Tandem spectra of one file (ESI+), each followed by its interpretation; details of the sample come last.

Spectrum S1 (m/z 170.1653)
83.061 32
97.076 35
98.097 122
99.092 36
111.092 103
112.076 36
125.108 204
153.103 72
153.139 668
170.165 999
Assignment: The ion is C9H20N3+. Confidence 0.99. Eluted at 0.4 min.
Peak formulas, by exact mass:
  m/z 170.165 C9H20N3+ precursor
  m/z 153.139 C9H17N2+ loss of NH3
  m/z 125.108 C7H13N2+ loss of C2H7N
  m/z 111.092 C6H11N2+ loss of C3H9N
  m/z 99.092 C5H11N2+ loss of C4H9N
  m/z 98.097 C6H12N+ loss of C3H8N2
  m/z 97.076 C5H9N2+ loss of C4H11N
  m/z 83.061 C4H7N2+ loss of C5H13N

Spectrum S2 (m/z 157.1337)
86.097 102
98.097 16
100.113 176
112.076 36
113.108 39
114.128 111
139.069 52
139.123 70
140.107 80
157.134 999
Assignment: Ion C8H17N2O+, likely [M+H]+ of C8H16N2O; structure open. Confidence 0.73. Eluted at 0.3 min.
Peak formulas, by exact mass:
  m/z 157.134 C8H17N2O+ precursor
  m/z 140.107 C8H14NO+ loss of NH3
  m/z 139.123 C8H15N2+ loss of H2O
  m/z 114.128 C7H16N+ loss of HNCO
  m/z 113.108 C6H13N2+ loss of C2H4O
  m/z 112.076 C6H10NO+ loss of C2H7N
  m/z 100.113 C6H14N+ loss of C2H3NO
  m/z 98.097 C6H12N+ loss of C2H5NO
  m/z 86.097 C5H12N+ loss of C3H5NO

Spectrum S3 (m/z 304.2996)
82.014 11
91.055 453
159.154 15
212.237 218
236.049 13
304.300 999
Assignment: The ion is C21H38N+. Likely class: Benzene and substituted derivatives. Confidence 1.00. Eluted at 0.7 min.
Peak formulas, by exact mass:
  m/z 304.300 C21H38N+ precursor
  m/z 212.237 C14H30N+ loss of C7H8
  m/z 91.055 C7H7+

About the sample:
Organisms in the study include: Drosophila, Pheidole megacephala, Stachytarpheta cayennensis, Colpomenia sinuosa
Instrument: Q Exactive
Sample: method: C18 reverse phase, positive mode, Q Exactive; material: insect; extract: methanol-water (4:1); latitude and longitude as deposited: 21.63 N, 158.05 W
Project: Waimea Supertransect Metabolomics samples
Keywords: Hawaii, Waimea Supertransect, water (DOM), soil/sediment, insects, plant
